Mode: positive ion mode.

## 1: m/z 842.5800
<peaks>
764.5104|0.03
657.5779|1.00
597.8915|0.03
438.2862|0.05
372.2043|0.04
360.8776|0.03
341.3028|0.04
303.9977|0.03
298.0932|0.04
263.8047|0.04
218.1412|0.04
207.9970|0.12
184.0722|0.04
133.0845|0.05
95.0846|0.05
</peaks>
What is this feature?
Ion formula C46H85NO10P+; adduct and structure open. Likely class: Glycerophospholipids. Eluted at 14.1 min.
Assigned peaks: 657.5779: C43H77O4+ | 341.3028: C21H41O3+ | 95.0846: C7H11+

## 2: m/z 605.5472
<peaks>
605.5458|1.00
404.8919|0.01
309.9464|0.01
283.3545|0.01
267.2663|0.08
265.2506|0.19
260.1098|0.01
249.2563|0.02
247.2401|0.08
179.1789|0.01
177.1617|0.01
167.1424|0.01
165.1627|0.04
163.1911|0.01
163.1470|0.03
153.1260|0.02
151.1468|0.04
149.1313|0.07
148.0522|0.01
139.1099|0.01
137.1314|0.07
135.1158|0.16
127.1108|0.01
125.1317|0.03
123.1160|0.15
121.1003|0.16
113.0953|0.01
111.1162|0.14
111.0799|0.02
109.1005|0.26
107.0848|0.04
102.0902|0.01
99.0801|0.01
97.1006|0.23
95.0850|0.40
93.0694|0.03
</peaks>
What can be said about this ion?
Ion formula C39H73O4+; adduct and structure open. Likely class: Glycerolipids. Eluted at 14.3 min.
Assigned peaks: 605.5458: C39H73O4+ precursor | 267.2663: C18H35O+ | 265.2506: C18H33O+ | 249.2563: C18H33+ | 247.2401: C18H31+ | 165.1627: C12H21+ | 163.1470: C12H19+ | 153.1260: C10H17O+ | 151.1468: C11H19+ | 149.1313: C11H17+ | 137.1314: C10H17+ | 135.1158: C10H15+ | 125.1317: C9H17+ | 123.1160: C9H15+ | 121.1003: C9H13+ | 111.1162: C8H15+ | 109.1005: C8H13+ | 107.0848: C8H11+ | 97.1006: C7H13+ | 95.0850: C7H11+ | 93.0694: C7H9+

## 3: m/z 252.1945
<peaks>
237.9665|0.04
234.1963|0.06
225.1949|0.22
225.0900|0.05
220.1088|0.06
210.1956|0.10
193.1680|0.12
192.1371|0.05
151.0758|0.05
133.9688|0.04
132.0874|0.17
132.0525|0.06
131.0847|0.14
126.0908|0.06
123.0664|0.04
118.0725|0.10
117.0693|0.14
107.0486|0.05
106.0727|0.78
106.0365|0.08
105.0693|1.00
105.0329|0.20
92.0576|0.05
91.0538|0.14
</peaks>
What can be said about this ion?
Ion formula C15H26NO2+; adduct and structure open. Eluted at 14.5 min.
Assigned peaks: 192.1371: C12H18NO+ (loss of C3H8O) | 131.0847: C10H11+ | 126.0908: C7H12NO+ | 117.0693: C9H9+ | 107.0486: C7H7O+ | 105.0693: C8H9+ | 105.0329: C7H5O+ | 91.0538: C7H7+

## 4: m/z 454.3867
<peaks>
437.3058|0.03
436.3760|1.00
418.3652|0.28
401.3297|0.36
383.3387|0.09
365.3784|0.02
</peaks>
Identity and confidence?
Ion formula C27H52NO4+; adduct and structure open. Eluted at 14.3 min.
Assigned peaks: 436.3760: C27H50NO3+ (loss of H2O) | 418.3652: C27H48NO2+ (loss of 2 H2O)

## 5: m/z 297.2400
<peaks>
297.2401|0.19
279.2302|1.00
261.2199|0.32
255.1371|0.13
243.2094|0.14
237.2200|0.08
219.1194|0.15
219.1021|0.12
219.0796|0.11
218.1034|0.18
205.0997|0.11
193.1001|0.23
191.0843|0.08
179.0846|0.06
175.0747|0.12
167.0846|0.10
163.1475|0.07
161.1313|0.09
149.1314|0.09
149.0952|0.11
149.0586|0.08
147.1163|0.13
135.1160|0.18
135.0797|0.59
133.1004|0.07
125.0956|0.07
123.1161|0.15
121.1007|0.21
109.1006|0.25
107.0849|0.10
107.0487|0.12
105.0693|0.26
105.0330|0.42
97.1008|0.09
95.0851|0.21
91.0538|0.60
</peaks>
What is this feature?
Ion formula C18H33O3+; adduct and structure open. Eluted at 14.5 min.
Assigned peaks: 297.2401: C18H33O3+ precursor | 279.2302: C18H31O2+ (loss of H2O) | 261.2199: C18H29O+ (loss of 2 H2O) | 243.2094: C18H27+ (loss of 3 H2O) | 237.2200: C16H29O+ (loss of C2H4O2) | 163.1475: C12H19+ | 161.1313: C12H17+ | 149.1314: C11H17+ | 149.0952: C10H13O+ | 147.1163: C11H15+ | 135.1160: C10H15+ | 135.0797: C9H11O+ | 133.1004: C10H13+ | 125.0956: C8H13O+ | 123.1161: C9H15+ | 121.1007: C9H13+ | 109.1006: C8H13+ | 107.0849: C8H11+ | 107.0487: C7H7O+ | 105.0693: C8H9+ | 105.0330: C7H5O+ | 97.1008: C7H13+ | 95.0851: C7H11+ | 91.0538: C7H7+

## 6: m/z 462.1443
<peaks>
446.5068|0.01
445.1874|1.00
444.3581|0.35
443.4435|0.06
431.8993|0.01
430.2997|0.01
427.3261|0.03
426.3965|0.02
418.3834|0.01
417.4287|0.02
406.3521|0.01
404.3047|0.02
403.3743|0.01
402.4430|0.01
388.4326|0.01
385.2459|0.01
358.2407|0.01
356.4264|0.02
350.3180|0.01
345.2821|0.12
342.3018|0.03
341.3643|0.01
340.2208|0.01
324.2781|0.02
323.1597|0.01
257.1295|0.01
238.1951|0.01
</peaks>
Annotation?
Unknown. Eluted at 14.1 min.

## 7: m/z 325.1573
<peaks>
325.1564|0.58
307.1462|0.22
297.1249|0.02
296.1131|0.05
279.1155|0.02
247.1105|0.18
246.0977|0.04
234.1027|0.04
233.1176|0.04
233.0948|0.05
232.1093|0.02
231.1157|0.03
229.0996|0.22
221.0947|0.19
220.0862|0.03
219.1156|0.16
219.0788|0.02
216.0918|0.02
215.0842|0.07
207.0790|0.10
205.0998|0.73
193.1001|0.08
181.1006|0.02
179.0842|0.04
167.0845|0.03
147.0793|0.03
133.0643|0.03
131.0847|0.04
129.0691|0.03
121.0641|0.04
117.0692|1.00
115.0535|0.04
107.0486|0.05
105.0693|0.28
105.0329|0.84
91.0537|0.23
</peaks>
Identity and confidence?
Ion formula C24H21O+; adduct and structure open. Eluted at 14.2 min.
Assigned peaks: 325.1564: C24H21O+ precursor | 307.1462: C24H19+ (loss of H2O) | 247.1105: C18H15O+ (loss of C6H6) | 233.0948: C17H13O+ (loss of C7H8) | 229.0996: C18H13+ (loss of C6H8O) | 221.0947: C16H13O+ | 219.1156: C17H15+ | 215.0842: C17H11+ | 207.0790: C15H11O+ | 205.0998: C16H13+ | 193.1001: C15H13+ | 179.0842: C14H11+ | 131.0847: C10H11+ | 121.0641: C8H9O+ | 117.0692: C9H9+ | 107.0486: C7H7O+ | 105.0693: C8H9+ | 105.0329: C7H5O+ | 91.0537: C7H7+

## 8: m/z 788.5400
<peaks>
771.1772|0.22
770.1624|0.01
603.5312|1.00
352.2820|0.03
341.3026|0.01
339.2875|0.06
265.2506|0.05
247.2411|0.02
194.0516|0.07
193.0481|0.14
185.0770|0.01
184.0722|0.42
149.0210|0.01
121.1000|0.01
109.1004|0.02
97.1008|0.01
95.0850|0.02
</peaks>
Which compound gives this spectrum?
Fragments are those of a phosphatidylserine. Mass fits PS 36:2, C42H78NO10P, as [M+H]+. Only the total of carbons and double bonds is known. Eluted at 14.2 min.
Assigned peaks: 603.5312: C39H71O4+ | 339.2875: C21H39O3+ | 265.2506: C18H33O+ | 193.0481: C10H9O4+

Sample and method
Source: Homo sapiens
Instrument: LTQ Orbitrap Velos
Study design: Lipidomics of primary human airway epithelial cells infected with recombinant icMERS-CoV or mock-treated, sampled over a 0 to 48 h time course. The design compares infected with time-matched mock cells to define the host lipid response.
Sample: time: 48 h; method: lipidomics, positive mode, LC-MS/MS, LTQ Orbitrap Velos; treatment: icMERS-CoV infection; material: primary human airway epithelial cells; extract: MPLEx chloroform/methanol, lipid phase
Study: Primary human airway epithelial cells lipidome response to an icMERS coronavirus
